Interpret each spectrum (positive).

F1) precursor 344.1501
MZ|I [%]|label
91.054|4|
117.034|15|C8H5O+
119.049|6|C8H7O+
145.029|73|C9H5O2+
146.032|6|
149.060|12|C9H9O2+
151.076|19|C9H11O2+
177.055|100|C10H9O3+
178.059|8|
Annotation: Putatively n-feruloyl-3-methoxytyramine (C19H21NO5, [M+H]+): COc1cc(C=CC(O)=NCCc2ccc(O)c(OC)c2)ccc1O. Class: Cinnamic acids and derivatives. Eluted at 4.1 min.

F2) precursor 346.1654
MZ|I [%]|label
83.049|14|C5H7O+
84.081|6|C5H10N+
86.097|21|C5H12N+
93.034|11|C6H5O+
112.077|36|C6H10NO+
123.045|17|C7H7O2+
127.099|8|
135.044|32|C8H7O2+
149.023|28|C8H5O3+
151.039|100|C8H7O3+
157.066|9|C11H9O+
164.107|18|C10H14NO+
178.124|9|C11H16NO+
187.077|10|C12H11O2+
196.134|82|C11H18NO2+
197.136|7|
215.072|7|C13H11O3+
255.115|7|
Annotation: Likely formula C19H23NO5 ([M+H]+, ion C19H24NO5+). Confidence 0.87. Eluted at 4.3 min.
Structure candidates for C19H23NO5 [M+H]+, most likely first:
O=C(C=CC=CC(O)C(O)c1ccc2c(c1)OCO2)N1CCCCC1 (in silico) (0.17)
none of these (0.83)

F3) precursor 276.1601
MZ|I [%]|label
69.072|2|
86.097|7|C5H12N+
112.076|7|C6H10NO+
123.044|100|C7H7O2+
124.047|8|
128.110|3|
131.050|3|C9H7O+
137.059|2|
138.092|68|C8H12NO+
139.094|5|
140.106|3|
145.067|2|
149.060|8|C9H9O2+
152.108|6|C9H14NO+
153.114|7|
154.124|8|
163.075|2|C10H11O2+
276.160|52|precursor
Annotation: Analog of Piperanine (O=C(C=CCCc1ccc2c(c1)OCO2)N1CCCCC1); mass difference -12.0000, -C. Formula C16H21NO3, [M+H]+. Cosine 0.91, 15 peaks. Eluted at 4.3 min.

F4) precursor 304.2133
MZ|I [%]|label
83.086|5|C6H11+
85.029|100|C4H5O2+
86.032|8|
97.102|4|C7H13+
103.039|5|C4H7O3+
125.098|8|
131.047|3|
133.086|7|C6H13O3+
135.044|9|C8H7O2+
144.102|21|C7H14NO2+
145.050|19|C6H9O4+
151.040|3|
167.069|4|
227.127|7|C12H19O4+
245.137|3|
246.150|4|
302.170|3|
304.213|44|precursor
Annotation: Lipid: CAR 8:0;O (C15H29NO5, [M+H]+). Eluted at 3.4 min.

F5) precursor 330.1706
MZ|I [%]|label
85.029|59|C4H5O2+
86.028|4|
86.097|18|C5H12N+
112.075|10|C6H10NO+
135.044|100|C8H7O2+
136.049|9|
144.101|9|
145.053|7|
149.022|8|
149.058|11|
152.112|5|
169.063|5|
187.076|5|C12H11O2+
199.077|5|C13H11O2+
201.054|4|C12H9O3+
227.068|11|
330.170|26|precursor
Annotation: Likely formula C19H23NO4 ([M+H]+, ion C19H24NO4+). Likely class: Benzodioxoles. Confidence 0.92. Eluted at 4.3 min.

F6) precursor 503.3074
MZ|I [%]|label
86.097|2|
87.045|7|C4H7O2+
89.060|98|C4H9O2+ from *CCOCCO
90.064|7|
110.072|3|
120.080|3|
129.103|5|
131.071|5|C6H11O3+
133.086|100|C6H13O3+ from *CCOCCOCCO
134.089|8|
135.092|2|
175.099|3|
177.113|27|C8H17O4+ from *CCOCCOCCOCCO
178.116|3|
221.139|5|C10H21O5+ from *CCOCCOCCOCCOCCO
Annotation: Putatively undecaethylene glycol (C22H46O12, [M+H]+): OCCOCCOCCOCCOCCOCCOCCOCCOCCOCCOCCO. Class: Organooxygen compounds. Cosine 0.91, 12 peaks. Eluted at 3.3 min.

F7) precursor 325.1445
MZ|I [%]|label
103.053|8|
105.070|10|C8H9+
131.050|47|C9H7O+
133.066|38|C9H9O+
135.044|100|C8H7O2+
135.081|6|C9H11O+
137.060|75|C8H9O2+
145.066|12|C10H9O+
149.025|6|
149.061|10|C9H9O2+
151.075|12|C9H11O2+
161.060|23|C10H9O2+
163.076|35|C10H11O2+
171.083|6|
175.072|6|
189.089|6|
235.114|11|
323.177|7|
Annotation: Composition C20H21O4+; not identified further. Confidence 1.00. Eluted at 4.5 min.

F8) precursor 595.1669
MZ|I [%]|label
287.056|8|C15H11O6+
299.055|8|C16H11O6+
311.056|4|
329.067|52|C17H13O7+
330.070|10|
353.067|8|C19H13O7+
359.077|7|C18H15O8+
367.083|3|
383.078|8|C20H15O8+
395.077|6|
413.088|28|C21H17O9+
414.089|6|
431.099|41|C21H19O10+
432.101|8|
449.109|100|C21H21O11+
450.113|25|
451.113|4|
595.167|13|precursor
Annotation: Composition C27H31O15+; not identified further. Likely class: Flavonoids. Confidence 1.00. Eluted at 3.2 min.

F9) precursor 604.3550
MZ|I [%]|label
87.044|19|C4H7O2+
89.060|55|C4H9O2+
99.044|21|C5H7O2+
111.044|24|C6H7O2+
125.059|10|C7H9O2+
129.055|10|C6H9O3+
131.070|10|C6H11O3+
133.086|100|C6H13O3+
155.071|46|C8H11O3+
173.081|13|C8H13O4+
175.097|10|C8H15O4+
177.112|36|C8H17O4+
199.097|12|C10H15O4+
261.133|12|C12H21O6+
287.150|9|C14H23O6+
305.160|16|C14H25O7+
587.328|60|C26H51O14+
588.332|19|
Annotation: Likely formula C26H50O14 ([M+NH4]+, ion C26H54NO14+). Confidence 0.95. Eluted at 3.3 min.

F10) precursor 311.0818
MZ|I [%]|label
92.050|22|C6H6N+
108.044|38|C6H6NO+
117.034|3|
121.065|12|C8H9O+
127.050|4|
141.053|4|
145.028|14|C9H5O2+
154.062|11|C6H8N3O2+
155.069|8|
156.012|38|C6H6NO2S+
156.077|100|C6H10N3O2+
157.080|6|
173.059|7|
177.055|19|C10H9O3+
218.023|8|C6H8N3O4S+
230.081|4|
245.104|11|C12H13N4O2+
311.082|16|precursor
Annotation: Composition C12H15N4O4S+; not identified further. Likely class: Benzene and substituted derivatives. Confidence 1.00. Eluted at 4.0 min.

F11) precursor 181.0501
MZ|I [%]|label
65.038|10|C5H5+
82.042|26|
85.029|8|C4H5O2+
93.034|7|C6H5O+
95.013|21|C5H3O2+
105.045|11|
108.021|64|C6H4O2+•
110.037|37|C6H6O2+•
123.008|100|
125.060|7|C7H9O2+
136.075|7|
137.024|22|C7H5O3+
138.031|37|C7H6O3+•
138.067|7|
152.131|7|
153.055|21|C8H9O3+
171.067|13|
181.050|35|precursor
Annotation: Composition C9H9O4+; not identified further. Likely class: Benzene and substituted derivatives. Confidence 1.00. Eluted at 3.3 min.

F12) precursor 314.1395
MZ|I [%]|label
89.039|3|C7H5+
91.055|5|C7H7+ benzyl/tropylium
93.070|9|C7H9+
103.054|11|C8H7+
105.045|4|
117.033|18|C8H5O+
121.065|79|C8H9O+ from *CCc1ccc(O)cc1
122.069|6|
134.036|2|
145.029|81|C9H5O2+
146.032|7|
149.060|15|C9H9O2+ from *C=Cc1ccc(O)c(OC)c1
177.055|100|C10H9O3+ feruloyl acylium
178.058|8|
314.140|3|precursor
Annotation: [M+H]+ of feruloyltyramine (C18H19NO4); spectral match. C(=O)(C=Cc1ccc(O)c(OC)c1)NCCc1ccc(O)cc1. Belongs to Phenols. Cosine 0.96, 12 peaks. Eluted at 4.0 min.

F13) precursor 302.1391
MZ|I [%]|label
69.070|11|
84.079|5|
103.054|7|C8H7+
112.040|3|
112.076|100|C6H10NO+ from *C(=O)N1CCCCC1
113.079|7|
131.050|32|C9H7O+
161.060|9|C10H9O2+
162.061|3|
189.056|12|C11H9O3+ from *C1OC1C=Cc1ccc2c(c1)OCO2
199.041|81|C12H7O3+
200.048|7|
201.053|5|
227.117|3|
255.112|5|
256.137|5|
284.130|18|C17H18NO3+
285.128|5|
Annotation: [M+H]+ of C17H19NO4; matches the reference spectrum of O=C(C1OC1C=Cc1ccc2c(c1)OCO2)N1CCCCC1. Compound class: Organoheterocyclic compounds / Benzodioxoles. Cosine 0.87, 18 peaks. Eluted at 4.1 min.

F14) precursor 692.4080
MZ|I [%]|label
87.044|13|C4H7O2+
89.060|42|C4H9O2+
99.044|14|C5H7O2+
111.044|15|C6H7O2+
125.060|9|C7H9O2+
131.070|10|C6H11O3+
133.086|100|C6H13O3+
155.071|40|C8H11O3+
173.081|13|C8H13O4+
175.097|10|C8H15O4+
177.112|43|C8H17O4+
199.097|11|C10H15O4+
261.133|9|C12H21O6+
287.150|9|C14H23O6+
305.160|11|C14H25O7+
675.382|65|C30H59O16+
676.385|22|
692.408|26|precursor
Annotation: Likely formula C30H58O16 ([M+NH4]+, ion C30H62NO16+). Confidence 0.92. Eluted at 3.5 min.
Structure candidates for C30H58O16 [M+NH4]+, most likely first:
OCCOCCOCCOCCOCCOCCOC1COC2C(OCCOCCOCCOCCOCCOCCO)COC12 (in silico) (0.08)
O=C(O)CCCCC(=O)OCCOCCOCCOCCOCCOCCOCCOCCOCCOCCOCCOCCO (0.04)
O=C(CCCCC(=O)OCCOCCOCCOCCOCCOCCO)OCCOCCOCCOCCOCCOCCO (in silico) (0.03)
none of these (0.85)

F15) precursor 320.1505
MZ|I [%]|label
69.071|12|C5H9+
86.096|3|
103.057|3|
112.076|100|C6H10NO+
113.080|8|
114.077|2|
131.051|19|
159.045|2|
161.060|13|C10H9O2+
167.072|6|C9H11O3+
175.040|2|
189.055|7|C11H9O3+
194.119|3|
199.040|47|
200.049|3|
202.111|2|
284.128|25|C17H18NO3+
285.135|2|
Annotation: Likely formula C17H21NO5 ([M+H]+, ion C17H22NO5+). Likely class: Benzodioxoles. Confidence 0.96. Eluted at 4.4 min.
Structure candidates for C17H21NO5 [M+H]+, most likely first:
O=C(C(O)C(O)C=Cc1ccc2c(c1)OCO2)N1CCCCC1 (0.43)
O=C(C=CC(O)C(O)c1ccc2c(c1)OCO2)N1CCCCC1 (0.11)
none of these (0.46)

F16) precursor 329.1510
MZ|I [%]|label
120.081|11|C8H10N+
134.060|5|C8H8NO+
148.076|100|C9H10NO+
149.061|7|C9H9O2+
149.078|4|
194.081|6|C10H12NO3+
199.121|3|
212.129|3|
213.140|6|C14H17N2+
227.118|6|C14H15N2O+
240.125|3|
241.135|22|C15H17N2O+
242.136|3|
251.118|4|
255.150|3|
256.085|7|
269.130|20|C16H17N2O2+
271.110|14|C15H15N2O3+
Annotation: Likely formula C18H20N2O4 ([M+H]+, ion C18H21N2O4+). Confidence 0.93. Eluted at 4.6 min.

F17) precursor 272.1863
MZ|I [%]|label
83.086|9|C6H11+
85.028|100|C4H5O2+
86.032|4|
129.091|4|C7H13O2+
144.102|9|C7H14NO2+
150.104|3|
213.113|27|C11H17O4+
214.115|3|
272.187|24|precursor
Annotation: Fragments are those of a acylcarnitine. Mass fits CAR 7:1, C14H25NO4, as [M+H]+. The chain is known only by its carbons and double bonds. Eluted at 3.2 min.

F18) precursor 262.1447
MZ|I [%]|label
86.096|3|
89.039|4|
112.076|4|
117.034|23|C8H5O+
134.036|4|
145.029|86|C9H5O2+
146.032|7|
149.060|18|C9H9O2+
163.039|3|
177.055|100|C10H9O3+
178.059|8|
262.145|15|precursor
Annotation: Composition C15H20NO3+; not identified further. Likely class: Cinnamic acids and derivatives. Confidence 1.00. Eluted at 4.4 min.

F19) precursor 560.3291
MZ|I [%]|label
87.044|26|C4H7O2+
89.060|62|C4H9O2+
99.044|23|C5H7O2+
111.044|28|C6H7O2+
125.060|12|C7H9O2+
129.055|10|C6H9O3+
131.071|11|C6H11O3+
133.086|100|C6H13O3+
155.071|45|C8H11O3+
173.081|11|C8H13O4+
175.097|12|C8H15O4+
177.113|27|C8H17O4+
195.123|11|C8H19O5+
243.124|9|C12H19O5+
287.150|10|C14H23O6+
305.160|13|C14H25O7+
543.302|55|C24H47O13+
544.307|13|
Annotation: Likely formula C24H46O13 ([M+NH4]+, ion C24H50NO13+). Confidence 0.98. Eluted at 3.3 min.

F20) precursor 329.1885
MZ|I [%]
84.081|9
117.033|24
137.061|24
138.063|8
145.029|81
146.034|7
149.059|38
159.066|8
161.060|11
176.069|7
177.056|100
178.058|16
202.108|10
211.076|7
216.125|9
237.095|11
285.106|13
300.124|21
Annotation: No confident match or formula. Eluted at 3.6 min.

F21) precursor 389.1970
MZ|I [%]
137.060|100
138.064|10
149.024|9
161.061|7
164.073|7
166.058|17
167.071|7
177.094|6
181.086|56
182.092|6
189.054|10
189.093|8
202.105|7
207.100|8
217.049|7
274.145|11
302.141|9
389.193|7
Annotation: Not annotated. Eluted at 4.2 min.

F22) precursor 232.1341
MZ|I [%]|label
91.054|11|C7H7+
119.049|31|C8H7O+
147.044|100|C9H7O2+
148.048|7|
232.134|19|precursor
Annotation: Composition C14H18NO2+; not identified further. Likely class: Cinnamic acids and derivatives. Confidence 1.00. Eluted at 4.4 min.

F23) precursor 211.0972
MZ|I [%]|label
91.055|16|C7H7+
105.034|11|C7H5O+
106.032|6|
119.049|15|C8H7O+
120.057|21|C8H8O+•
123.046|5|
135.044|6|C8H7O2+
137.060|40|C8H9O2+
147.044|20|C9H7O2+
148.052|100|C9H8O2+•
149.055|18|
151.038|11|
163.039|6|C9H7O3+
165.056|6|C9H9O3+
167.070|11|C9H11O3+
176.047|46|
194.058|28|
209.081|38|
Annotation: Likely formula C11H14O4 ([M+H]+, ion C11H15O4+). Confidence 0.95. Eluted at 3.3 min.

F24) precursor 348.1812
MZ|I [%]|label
86.097|15|C5H12N+
112.076|8|C6H10NO+
135.045|100|C8H7O2+
136.048|10|
147.044|2|
149.023|3|
166.122|2|
168.138|4|C10H18NO+
169.065|5|C12H9O+
187.075|3|
199.076|8|C13H11O2+
201.056|2|
227.071|8|
241.097|3|
255.116|3|
283.110|2|
330.170|29|C19H24NO4+
331.175|5|
Annotation: Likely formula C19H25NO5 ([M+H]+, ion C19H26NO5+). Likely class: Benzodioxoles. Confidence 0.98. Eluted at 4.3 min.
Structure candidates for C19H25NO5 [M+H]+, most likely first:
O=C(C=CCCC(O)C(O)c1ccc2c(c1)OCO2)N1CCCCC1 (in silico) (0.18)
none of these (0.82)

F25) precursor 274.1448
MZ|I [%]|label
105.070|6|C8H9+
112.076|4|C6H10NO+
115.054|23|C9H7+
119.049|3|
123.044|24|C7H7O2+
133.065|16|C9H9O+
137.060|11|C8H9O2+
143.049|19|C10H7O+
147.044|24|C9H7O2+
151.100|9|
152.107|9|C9H14NO+
161.060|30|C10H9O2+
162.063|4|
171.045|20|C11H7O2+
189.055|100|C11H9O3+
190.058|10|
203.071|17|C12H11O3+
274.145|19|precursor
Annotation: Composition C16H20NO3+; not identified further. Confidence 1.00. Eluted at 4.4 min.

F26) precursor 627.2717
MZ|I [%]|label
121.065|7|C8H9O+
145.029|3|
177.055|60|C10H9O3+
178.058|7|
311.082|2|
314.140|100|C18H20NO4+
315.143|19|
316.145|3|
Annotation: Composition C36H39N2O8+; not identified further. Likely class: Phenols. Confidence 1.00. Eluted at 4.0 min.

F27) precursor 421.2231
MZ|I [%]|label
151.076|100|C9H11O2+
152.079|10|
163.075|4|C10H11O2+
166.063|8|
167.071|24|C9H11O3+
168.073|3|
177.091|7|C11H13O2+
181.087|91|C10H13O3+
182.092|9|
189.090|4|
191.108|4|C12H15O2+
193.086|5|C11H13O3+
203.106|5|C13H15O2+
207.102|6|C12H15O3+
217.123|4|
219.105|3|
221.119|4|
370.177|7|
Annotation: Likely formula C23H32O7 ([M+H]+, ion C23H33O7+). Confidence 0.99. Eluted at 4.6 min.
Structure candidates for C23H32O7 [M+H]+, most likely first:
COc1ccc(CC(CO)C(CO)Cc2cc(OC)c(OC)c(OC)c2)cc1OC (0.48)
none of these (0.52)

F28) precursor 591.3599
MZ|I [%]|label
87.045|7|C4H7O2+
89.060|70|C4H9O2+ from *CCOCCO
90.063|5|
107.070|2|
131.070|4|C6H11O3+
133.086|100|C6H13O3+ from *CCOCCOCCO
134.089|7|
175.097|5|C8H15O4+
177.112|33|C8H17O4+ from *CCOCCOCCOCCO
178.117|4|
221.138|5|C10H21O5+ from *CCOCCOCCOCCOCCO
265.168|3|
591.362|2|precursor
Annotation: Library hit: HO-PEG13-OH; C26H54O14; [M+H]+; OCCOCCOCCOCCOCCOCCOCCOCCOCCOCCOCCOCCOCCO. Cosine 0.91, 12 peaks. Eluted at 3.4 min.

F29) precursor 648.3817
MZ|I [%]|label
87.044|19|C4H7O2+
89.060|62|C4H9O2+
99.044|17|C5H7O2+
111.044|18|C6H7O2+
125.060|10|C7H9O2+
129.055|9|C6H9O3+
131.070|11|C6H11O3+
133.086|100|C6H13O3+
155.071|41|C8H11O3+
173.081|12|C8H13O4+
175.097|9|C8H15O4+
177.113|39|C8H17O4+
199.096|10|C10H15O4+
287.150|9|C14H23O6+
305.160|10|C14H25O7+
631.355|55|C28H55O15+
632.359|17|
648.382|12|precursor
Annotation: Likely formula C28H54O15 ([M+NH4]+, ion C28H58NO15+). Confidence 0.94. Eluted at 3.4 min.
Structure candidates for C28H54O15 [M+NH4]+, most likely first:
OCCOCCOCCOCCOCCOCCOC1COC2C(OCCOCCOCCOCCOCCO)COC12 (in silico) (0.08)
O=C(O)CCCCC(=O)OCCOCCOCCOCCOCCOCCOCCOCCOCCOCCOCCO (0.05)
none of these (0.87)

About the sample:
Source given for the study: food metagenome
Acquired on: maXis
Preparation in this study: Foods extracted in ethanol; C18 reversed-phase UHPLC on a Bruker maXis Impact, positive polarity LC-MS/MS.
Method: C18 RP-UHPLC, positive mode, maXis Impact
Extract: ethanol
Material: food
Dose: 1x dilution
Title: FOOD Project - Plate 1
Accession: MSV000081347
